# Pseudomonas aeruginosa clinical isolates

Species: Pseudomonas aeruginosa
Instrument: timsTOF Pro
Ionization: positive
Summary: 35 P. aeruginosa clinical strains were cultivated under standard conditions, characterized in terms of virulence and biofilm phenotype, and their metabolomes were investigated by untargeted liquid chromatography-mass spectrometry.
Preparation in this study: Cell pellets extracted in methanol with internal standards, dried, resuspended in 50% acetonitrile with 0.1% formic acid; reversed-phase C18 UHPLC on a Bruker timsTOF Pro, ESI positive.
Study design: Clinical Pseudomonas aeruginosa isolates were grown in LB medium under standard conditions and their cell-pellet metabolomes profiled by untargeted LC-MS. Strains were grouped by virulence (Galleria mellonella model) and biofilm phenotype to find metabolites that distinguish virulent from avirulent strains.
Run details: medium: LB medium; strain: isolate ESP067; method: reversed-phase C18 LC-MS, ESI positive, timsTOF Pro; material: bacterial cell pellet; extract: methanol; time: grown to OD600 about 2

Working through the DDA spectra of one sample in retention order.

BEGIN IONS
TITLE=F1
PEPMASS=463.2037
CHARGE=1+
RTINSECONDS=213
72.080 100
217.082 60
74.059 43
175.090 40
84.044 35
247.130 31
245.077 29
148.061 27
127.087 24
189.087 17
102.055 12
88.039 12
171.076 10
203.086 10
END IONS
Ion C18H31N4O10+, likely [M+H]+ of C18H30N4O10; structure open. Likely class: Polypeptides.
Peaks:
  72.080: C4H10N+
  74.059: C3H8NO+
  84.044: C4H6NO+
  88.039: C3H6NO2+
  102.055: C4H8NO2+
  127.087: C6H11N2O+
  148.061: C5H10NO4+
  171.076: C7H11N2O3+
  189.087: C7H13N2O4+
  203.086: C16H11+
  217.082: C8H13N2O5+
  245.077: C9H13N2O6+
  247.130: C10H19N2O5+

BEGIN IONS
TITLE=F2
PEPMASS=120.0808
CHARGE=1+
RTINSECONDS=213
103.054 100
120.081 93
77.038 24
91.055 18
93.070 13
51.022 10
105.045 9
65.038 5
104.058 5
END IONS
The ion is C8H10N+. Possibly formed in the source.
Peaks:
  51.022: C4H3+
  65.038: C5H5+
  77.038: C6H5+
  91.055: C7H7+
  93.070: C7H9+
  103.054: C8H7+
  120.081: C8H10N+ precursor

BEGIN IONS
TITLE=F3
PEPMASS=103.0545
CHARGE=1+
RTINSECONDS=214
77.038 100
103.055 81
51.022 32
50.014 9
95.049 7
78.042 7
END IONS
The ion is C8H7+.
Peaks:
  51.022: C4H3+
  77.038: C6H5+
  103.055: C8H7+ precursor

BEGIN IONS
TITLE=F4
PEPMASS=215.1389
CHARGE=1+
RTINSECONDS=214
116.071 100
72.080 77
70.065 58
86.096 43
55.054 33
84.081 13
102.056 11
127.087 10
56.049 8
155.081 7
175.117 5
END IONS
Level 3: C10H18N2O3 | [M+H]+ | Valylproline or isomer | CC(C)C(N)C(=O)N1CCCC1C(=O)O. Belongs to Organic acids and derivatives > Carboxylic acids and derivatives.
Peaks:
  55.054: C4H7+
  70.065: C4H8N+
  72.080: C4H10N+
  84.081: C5H10N+
  86.096: C5H12N+
  116.071: C5H10NO2+
  127.087: C6H11N2O+

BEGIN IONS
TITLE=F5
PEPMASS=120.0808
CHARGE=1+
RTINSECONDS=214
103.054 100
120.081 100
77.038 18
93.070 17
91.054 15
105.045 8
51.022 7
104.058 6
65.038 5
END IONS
The ion is C8H10N+. Possibly formed in the source.
Peaks:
  51.022: C4H3+
  65.038: C5H5+
  77.038: C6H5+
  91.054: C7H7+
  93.070: C7H9+
  103.054: C8H7+
  120.081: C8H10N+ precursor

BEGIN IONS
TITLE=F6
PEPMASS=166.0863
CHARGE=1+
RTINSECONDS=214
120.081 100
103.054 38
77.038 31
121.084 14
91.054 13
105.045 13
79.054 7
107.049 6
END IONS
Putatively Phenylalanine (C9H11NO2, [M+H]+): NC(Cc1ccccc1)C(=O)O Regioisomers cannot be ruled out by MS2. (Organic acids and derivatives > Carboxylic acids and derivatives).
Peaks:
  77.038: C6H5+ phenyl
  79.054: C6H7+ from *c1ccccc1
  91.054: C7H7+ benzyl/tropylium
  103.054: C8H7+
  107.049: C7H7O+
  120.081: C8H10N+ phenylalanine immonium

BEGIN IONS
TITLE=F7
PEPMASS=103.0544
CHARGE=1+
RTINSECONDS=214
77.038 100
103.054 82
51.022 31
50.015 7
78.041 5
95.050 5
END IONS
The ion is C8H7+.
Peaks:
  51.022: C4H3+
  77.038: C6H5+
  103.054: C8H7+ precursor

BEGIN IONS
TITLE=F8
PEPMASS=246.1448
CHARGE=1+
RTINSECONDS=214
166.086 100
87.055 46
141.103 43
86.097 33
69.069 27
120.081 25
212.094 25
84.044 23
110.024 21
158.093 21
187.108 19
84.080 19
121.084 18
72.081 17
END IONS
Ion C10H20N3O4+, likely [M+H]+ of C10H19N3O4; structure open. Likely class: Carboxylic acids and derivatives.
Candidates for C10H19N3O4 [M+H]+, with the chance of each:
  Asparaginyl-Isoleucine, CCC(C)C(NC(=O)C(N)CC(N)=O)C(=O)O, p=8%
  Asn-Leu, CC(C)CC(NC(=O)C(N)CC(N)=O)C(=O)O, p=6%
  not listed, p=86%
Peaks:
  69.069: C5H9+
  72.081: C4H10N+
  84.044: C4H6NO+
  86.097: C5H12N+
  87.055: C3H7N2O+
  110.024: C5H4NO2+
  120.081: C8H10N+
  141.103: C7H13N2O+
  158.093: C6H12N3O2+
  166.086: C9H12NO2+
  187.108: C8H15N2O3+

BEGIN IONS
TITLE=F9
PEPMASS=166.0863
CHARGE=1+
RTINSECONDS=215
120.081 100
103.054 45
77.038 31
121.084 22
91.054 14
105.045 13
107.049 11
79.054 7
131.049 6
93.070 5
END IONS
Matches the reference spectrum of Phenylalanine. Formula C9H11NO2, ion [M+H]+, structure NC(Cc1ccccc1)C(=O)O. Regioisomers cannot be ruled out by MS2. Compound class: Organic acids and derivatives / Carboxylic acids and derivatives. Possibly an in-source product of F8.
Peaks:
  77.038: C6H5+ phenyl
  79.054: C6H7+ from *c1ccccc1
  91.054: C7H7+ benzyl/tropylium
  93.070: C7H9+ from *Cc1ccccc1
  103.054: C8H7+
  107.049: C7H7O+
  120.081: C8H10N+ phenylalanine immonium

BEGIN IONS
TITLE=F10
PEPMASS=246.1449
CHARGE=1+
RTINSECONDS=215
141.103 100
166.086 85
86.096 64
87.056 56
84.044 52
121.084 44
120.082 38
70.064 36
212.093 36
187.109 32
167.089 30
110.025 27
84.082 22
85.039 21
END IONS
Ion C10H20N3O4+, likely [M+H]+ of C10H19N3O4; structure open. Likely class: Carboxylic acids and derivatives.
Candidates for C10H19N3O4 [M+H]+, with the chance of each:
  Asparaginyl-Isoleucine, CCC(C)C(NC(=O)C(N)CC(N)=O)C(=O)O, p=8%
  Asn-Leu, CC(C)CC(NC(=O)C(N)CC(N)=O)C(=O)O, p=6%
  not listed, p=86%
Peaks:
  70.064: C4H8N+
  84.044: C4H6NO+
  84.082: C5H10N+
  85.039: C3H5N2O+
  86.096: C5H12N+
  87.056: C3H7N2O+
  120.082: C8H10N+
  141.103: C7H13N2O+
  166.086: C9H12NO2+

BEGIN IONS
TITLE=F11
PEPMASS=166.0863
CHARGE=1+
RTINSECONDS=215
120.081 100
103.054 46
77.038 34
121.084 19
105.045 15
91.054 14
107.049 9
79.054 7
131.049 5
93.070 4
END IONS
[M+H]+ of Phenylalanine (C9H11NO2); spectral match. NC(Cc1ccccc1)C(=O)O. Class: Organic acids and derivatives > Carboxylic acids and derivatives. Co-elutes with F8, which gives this ion as a fragment: possibly formed in the source.
Peaks:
  77.038: C6H5+ phenyl
  79.054: C6H7+ from *c1ccccc1
  91.054: C7H7+ benzyl/tropylium
  93.070: C7H9+ from *Cc1ccccc1
  103.054: C8H7+
  107.049: C7H7O+
  120.081: C8H10N+ phenylalanine immonium

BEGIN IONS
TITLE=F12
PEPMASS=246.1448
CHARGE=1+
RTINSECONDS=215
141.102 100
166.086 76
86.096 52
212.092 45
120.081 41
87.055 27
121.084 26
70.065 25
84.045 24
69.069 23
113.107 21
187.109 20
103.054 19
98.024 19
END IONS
Ion C10H20N3O4+, likely [M+H]+ of C10H19N3O4; structure open. Likely class: Carboxylic acids and derivatives.
Candidates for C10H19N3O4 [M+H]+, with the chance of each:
  Asparaginyl-Isoleucine, CCC(C)C(NC(=O)C(N)CC(N)=O)C(=O)O, p=8%
  Asn-Leu, CC(C)CC(NC(=O)C(N)CC(N)=O)C(=O)O, p=6%
  not listed, p=86%
Peaks:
  69.069: C5H9+
  70.065: C4H8N+
  84.045: C4H6NO+
  86.096: C5H12N+
  87.055: C3H7N2O+
  98.024: C4H4NO2+
  103.054: C8H7+
  113.107: C6H13N2+
  120.081: C8H10N+
  141.102: C7H13N2O+
  166.086: C9H12NO2+

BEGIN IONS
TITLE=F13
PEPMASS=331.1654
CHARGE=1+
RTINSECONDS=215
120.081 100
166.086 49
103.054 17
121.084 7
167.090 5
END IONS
The ion is C18H23N2O4+. Likely class: Carboxylic acids and derivatives.
Candidates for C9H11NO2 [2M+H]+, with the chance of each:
  Phenylalanine, NC(Cc1ccccc1)C(=O)O, p=30%
  not listed, p=70%
Peaks:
  103.054: C8H7+
  120.081: C8H10N+
  166.086: C9H12NO2+

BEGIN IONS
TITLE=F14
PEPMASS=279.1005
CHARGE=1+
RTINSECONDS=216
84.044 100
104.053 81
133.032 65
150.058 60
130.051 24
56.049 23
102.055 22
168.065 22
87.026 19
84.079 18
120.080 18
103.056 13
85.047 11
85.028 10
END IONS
C10H18N2O5S, [M+H]+: gamma-Glutamylmethionine or an isomer (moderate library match). CSCCC(N=C(O)CCC(N)C(=O)O)C(=O)O. Belongs to Organic acids and derivatives > Carboxylic acids and derivatives.
Peaks:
  56.049: C3H6N+
  84.044: C4H6NO+
  85.028: C4H5O2+
  87.026: C4H7S+
  102.055: C4H8NO2+
  104.053: C4H10NS+
  130.051: C5H8NO3+
  133.032: C5H9O2S+
  150.058: C5H12NO2S+
  168.065: C8H10NO3+

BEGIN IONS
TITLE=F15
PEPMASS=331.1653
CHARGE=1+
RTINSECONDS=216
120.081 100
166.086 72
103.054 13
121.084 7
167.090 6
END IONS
The ion is C18H23N2O4+. Likely class: Carboxylic acids and derivatives.
Peaks:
  103.054: C8H7+
  120.081: C8H10N+
  166.086: C9H12NO2+

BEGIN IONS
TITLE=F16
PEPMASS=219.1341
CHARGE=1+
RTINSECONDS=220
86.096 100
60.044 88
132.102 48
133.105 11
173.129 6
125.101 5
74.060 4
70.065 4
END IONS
Formula C9H18N2O4, ion [M+H]+. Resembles Serylleucine (CC(C)CC(NC(=O)C(N)CO)C(=O)O) but not peak for peak; possibly an isomer. (Organic acids and derivatives > Carboxylic acids and derivatives).
Peaks:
  60.044: C2H6NO+
  70.065: C4H8N+
  86.096: C5H12N+
  132.102: C6H14NO2+
  173.129: C8H17N2O2+

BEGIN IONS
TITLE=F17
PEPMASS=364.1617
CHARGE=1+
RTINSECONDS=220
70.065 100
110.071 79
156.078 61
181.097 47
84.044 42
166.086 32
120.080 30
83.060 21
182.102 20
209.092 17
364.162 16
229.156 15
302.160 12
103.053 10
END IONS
The ion is C16H22N5O5+. Likely class: Polypeptides.
Peaks:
  70.065: C4H8N+
  83.060: C4H7N2+
  84.044: C4H6NO+
  110.071: C5H8N3+
  120.080: C8H10N+
  166.086: C9H12NO2+
  181.097: C9H13N2O2+
  209.092: C10H13N2O3+
  364.162: C16H22N5O5+ precursor

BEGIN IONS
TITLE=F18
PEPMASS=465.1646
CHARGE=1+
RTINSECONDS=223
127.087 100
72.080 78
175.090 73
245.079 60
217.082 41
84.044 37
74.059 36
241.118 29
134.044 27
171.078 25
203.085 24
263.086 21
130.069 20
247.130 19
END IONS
Ion C17H29N4O9S+, likely [M+H]+ of C17H28N4O9S; structure open. Likely class: Polypeptides.
Candidates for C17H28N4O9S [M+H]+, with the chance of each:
  CSCCC(NC(=O)C(C)N)C(=O)NC(CCC(=O)O)C(=O)NC(CC(=O)O)C(=O)O (in silico), p=17%
  not listed, p=83%
Peaks:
  72.080: C4H10N+
  74.059: C3H8NO+
  84.044: C4H6NO+
  127.087: C6H11N2O+
  130.069: C6H12NS+
  134.044: C4H8NO4+
  175.090: C7H15N2OS+
  217.082: C8H13N2O5+
  241.118: C11H17N2O4+
  245.079: C12H11N3O3+•

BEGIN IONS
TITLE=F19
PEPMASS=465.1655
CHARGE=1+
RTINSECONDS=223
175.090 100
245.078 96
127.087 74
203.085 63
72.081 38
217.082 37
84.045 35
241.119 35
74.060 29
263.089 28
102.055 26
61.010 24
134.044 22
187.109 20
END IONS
Ion C17H29N4O9S+, likely [M+H]+ of C17H28N4O9S; structure open. Likely class: Polypeptides.
Candidates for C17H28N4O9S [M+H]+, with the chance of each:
  CSCCC(NC(=O)C(C)N)C(=O)NC(CCC(=O)O)C(=O)NC(CC(=O)O)C(=O)O (in silico), p=17%
  not listed, p=83%
Peaks:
  61.010: C2H5S+
  72.081: C4H10N+
  74.060: C3H8NO+
  84.045: C4H6NO+
  102.055: C4H8NO2+
  127.087: C6H11N2O+
  134.044: C4H8NO4+
  175.090: C7H15N2OS+
  187.109: C8H15N2O3+
  217.082: C8H13N2O5+
  241.119: C11H17N2O4+
  245.078: C9H13N2O6+

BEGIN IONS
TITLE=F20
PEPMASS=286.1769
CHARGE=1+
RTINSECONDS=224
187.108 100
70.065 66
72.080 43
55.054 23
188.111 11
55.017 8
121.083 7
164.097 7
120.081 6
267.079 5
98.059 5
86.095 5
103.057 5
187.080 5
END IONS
Ion C13H24N3O4+, likely [M+H]+ of C13H23N3O4; structure open.
Peaks:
  55.017: C3H3O+
  55.054: C4H7+
  70.065: C4H8N+
  72.080: C4H10N+
  98.059: C5H8NO+
  120.081: C8H10N+
  187.108: C8H15N2O3+

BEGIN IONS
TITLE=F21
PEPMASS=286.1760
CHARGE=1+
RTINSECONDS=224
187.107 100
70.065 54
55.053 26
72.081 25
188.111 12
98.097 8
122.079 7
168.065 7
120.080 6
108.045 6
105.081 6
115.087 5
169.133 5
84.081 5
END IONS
Ion C13H24N3O4+, likely [M+H]+ of C13H23N3O4; structure open. Likely class: Carboxylic acids and derivatives.
Candidates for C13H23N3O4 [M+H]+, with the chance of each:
  Val-Pro-Ala, CC(NC(=O)C1CCCN1C(=O)C(N)C(C)C)C(=O)O, p=29%
  COC(=O)CNC(=O)C1CCCN1C(=O)C(N)C(C)C (in silico), p=4%
  CC(C)C(N)C(=O)N1CCCC1C(=O)NCCC(=O)O (in silico), p=3%
  not listed, p=64%
Peaks:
  70.065: C4H8N+
  72.081: C4H10N+
  84.081: C5H10N+
  98.097: C6H12N+
  108.045: C6H6NO+
  115.087: C5H11N2O+
  120.080: C8H10N+
  168.065: C8H10NO3+
  169.133: C9H17N2O+
  187.107: C8H15N2O3+

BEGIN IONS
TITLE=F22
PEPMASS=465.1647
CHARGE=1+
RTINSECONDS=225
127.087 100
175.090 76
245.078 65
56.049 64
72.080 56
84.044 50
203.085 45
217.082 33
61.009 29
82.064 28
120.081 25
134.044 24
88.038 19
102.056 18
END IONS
Ion C17H29N4O9S+, likely [M+H]+ of C17H28N4O9S; structure open. Likely class: Polypeptides.
Candidates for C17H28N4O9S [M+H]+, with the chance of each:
  CSCCC(NC(=O)C(C)N)C(=O)NC(CCC(=O)O)C(=O)NC(CC(=O)O)C(=O)O (in silico), p=17%
  not listed, p=83%
Peaks:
  56.049: C3H6N+
  72.080: C4H10N+
  82.064: C5H8N+
  84.044: C4H6NO+
  120.081: C8H10N+
  127.087: C6H11N2O+
  134.044: C4H8NO4+
  175.090: C7H15N2OS+
  217.082: C8H13N2O5+

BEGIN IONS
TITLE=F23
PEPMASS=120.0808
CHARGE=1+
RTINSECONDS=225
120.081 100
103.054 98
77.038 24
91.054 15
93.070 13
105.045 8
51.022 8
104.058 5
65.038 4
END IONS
The ion is C8H10N+. Possibly formed in the source.
Peaks:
  51.022: C4H3+
  65.038: C5H5+
  77.038: C6H5+
  91.054: C7H7+
  93.070: C7H9+
  103.054: C8H7+
  120.081: C8H10N+ precursor

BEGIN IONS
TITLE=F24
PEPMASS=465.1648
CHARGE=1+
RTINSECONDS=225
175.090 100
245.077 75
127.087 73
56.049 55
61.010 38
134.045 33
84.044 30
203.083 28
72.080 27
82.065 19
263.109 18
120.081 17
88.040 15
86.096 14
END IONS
Ion C17H29N4O9S+, likely [M+H]+ of C17H28N4O9S; structure open. Likely class: Polypeptides.
Candidates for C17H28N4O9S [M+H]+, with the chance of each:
  CSCCC(NC(=O)C(C)N)C(=O)NC(CCC(=O)O)C(=O)NC(CC(=O)O)C(=O)O (in silico), p=17%
  not listed, p=83%
Peaks:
  56.049: C3H6N+
  61.010: C2H5S+
  72.080: C4H10N+
  82.065: C5H8N+
  84.044: C4H6NO+
  86.096: C5H12N+
  88.040: C3H6NO2+
  120.081: C8H10N+
  127.087: C6H11N2O+
  134.045: C4H8NO4+
  175.090: C7H15N2OS+
  245.077: C9H13N2O6+
  263.109: C13H17N3OS+•

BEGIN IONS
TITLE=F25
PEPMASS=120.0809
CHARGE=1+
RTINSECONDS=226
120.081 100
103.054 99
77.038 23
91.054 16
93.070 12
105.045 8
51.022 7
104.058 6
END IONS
The ion is C8H10N+. Possibly formed in the source.
Peaks:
  51.022: C4H3+
  77.038: C6H5+
  91.054: C7H7+
  93.070: C7H9+
  103.054: C8H7+
  120.081: C8H10N+ precursor

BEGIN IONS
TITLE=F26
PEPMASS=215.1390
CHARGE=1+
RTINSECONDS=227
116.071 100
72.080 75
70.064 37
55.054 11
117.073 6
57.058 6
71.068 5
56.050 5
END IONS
Level 2: Valylproline | C10H18N2O3 | [M+H]+ | CC(C)C(N)C(=O)N1CCCC1C(=O)O A positional isomer or stereoisomer could give the same spectrum. Class: Carboxylic acids and derivatives.
Peaks:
  55.054: C4H7+
  70.064: C4H8N+ pyrrolinium (proline/pyrrolidine immonium)
  72.080: C4H10N+ valine immonium
  116.071: C5H10NO2+ from *N1CCCC1C(=O)O

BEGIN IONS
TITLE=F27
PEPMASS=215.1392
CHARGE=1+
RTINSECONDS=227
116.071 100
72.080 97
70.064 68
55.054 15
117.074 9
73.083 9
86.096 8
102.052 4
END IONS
C10H18N2O3, seen as [M+H]+. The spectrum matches Valylproline, CC(C)C(N)C(=O)N1CCCC1C(=O)O (MSI level 2). No standard was run, so an isomer is possible. Compound class: Organic acids and derivatives / Carboxylic acids and derivatives.
Peaks:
  55.054: C4H7+
  70.064: C4H8N+ pyrrolinium (proline/pyrrolidine immonium)
  72.080: C4H10N+ valine immonium
  86.096: C5H12N+
  116.071: C5H10NO2+ from *N1CCCC1C(=O)O

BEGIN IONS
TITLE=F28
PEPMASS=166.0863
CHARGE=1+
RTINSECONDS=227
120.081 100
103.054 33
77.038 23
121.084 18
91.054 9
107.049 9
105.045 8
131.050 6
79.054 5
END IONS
Putatively Phenylalanine (C9H11NO2, [M+H]+): NC(Cc1ccccc1)C(=O)O Isomers are not excluded. Belongs to Organic acids and derivatives > Carboxylic acids and derivatives.
Peaks:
  77.038: C6H5+ phenyl
  79.054: C6H7+ from *c1ccccc1
  91.054: C7H7+ benzyl/tropylium
  103.054: C8H7+
  107.049: C7H7O+
  120.081: C8H10N+ phenylalanine immonium

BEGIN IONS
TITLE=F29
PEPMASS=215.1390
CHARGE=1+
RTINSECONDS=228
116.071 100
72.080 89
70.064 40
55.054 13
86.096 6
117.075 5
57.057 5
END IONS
[M+H]+, C10H18N2O3, CC(C)C(N)C(=O)N1CCCC1C(=O)O, Valylproline [level 2] Isomers are not excluded. (Organic acids and derivatives > Carboxylic acids and derivatives).
Peaks:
  55.054: C4H7+
  72.080: C4H10N+ valine immonium
  86.096: C5H12N+
  116.071: C5H10NO2+ from *N1CCCC1C(=O)O

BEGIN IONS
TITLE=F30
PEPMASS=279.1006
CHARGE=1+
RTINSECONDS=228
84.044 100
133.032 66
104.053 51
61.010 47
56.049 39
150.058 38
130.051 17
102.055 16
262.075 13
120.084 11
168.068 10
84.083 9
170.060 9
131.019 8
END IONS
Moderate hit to gamma-Glutamylmethionine, CSCCC(N=C(O)CCC(N)C(=O)O)C(=O)O; C10H18N2O5S as [M+H]+. The formula is firmer than the structure. Belongs to Organic acids and derivatives > Carboxylic acids and derivatives.
Peaks:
  56.049: C3H6N+
  61.010: C2H5S+
  84.044: C4H6NO+
  102.055: C4H8NO2+
  104.053: C4H10NS+
  130.051: C5H8NO3+
  133.032: C5H9O2S+
  150.058: C5H12NO2S+
  168.068: C5H14NO3S+
  262.075: C10H16NO5S+

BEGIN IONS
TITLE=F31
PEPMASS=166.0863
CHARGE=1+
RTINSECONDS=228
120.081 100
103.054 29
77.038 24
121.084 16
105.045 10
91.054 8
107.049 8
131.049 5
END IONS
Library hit: Phenylalanine; C9H11NO2; [M+H]+; c1ccc(CC(N)C(=O)O)cc1. Belongs to Carboxylic acids and derivatives.
Peaks:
  77.038: C6H5+ phenyl
  91.054: C7H7+ benzyl/tropylium
  103.054: C8H7+
  107.049: C7H7O+
  120.081: C8H10N+ phenylalanine immonium

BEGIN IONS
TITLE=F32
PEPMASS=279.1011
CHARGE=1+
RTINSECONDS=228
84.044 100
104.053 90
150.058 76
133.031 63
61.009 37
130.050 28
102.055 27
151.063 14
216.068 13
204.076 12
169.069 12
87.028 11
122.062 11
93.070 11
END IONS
Level 3: C10H18N2O5S | [M+H]+ | gamma-Glutamylmethionine or isomer | CSCCC(N=C(O)CCC(N)C(=O)O)C(=O)O. Compound class: Organic acids and derivatives / Carboxylic acids and derivatives.
Peaks:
  84.044: C4H6NO+
  102.055: C4H8NO2+
  104.053: C4H10NS+
  130.050: C5H8NO3+
  133.031: C5H9O2S+
  150.058: C5H12NO2S+

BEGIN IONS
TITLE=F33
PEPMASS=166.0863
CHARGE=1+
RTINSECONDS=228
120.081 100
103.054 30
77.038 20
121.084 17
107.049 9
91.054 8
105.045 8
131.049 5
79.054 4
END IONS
Level 2: Phenylalanine | C9H11NO2 | [M+H]+ | NC(Cc1ccccc1)C(=O)O A positional isomer or stereoisomer could give the same spectrum. Class: Organic acids and derivatives > Carboxylic acids and derivatives.
Peaks:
  77.038: C6H5+ phenyl
  79.054: C6H7+ from *c1ccccc1
  91.054: C7H7+ benzyl/tropylium
  103.054: C8H7+
  107.049: C7H7O+
  120.081: C8H10N+ phenylalanine immonium
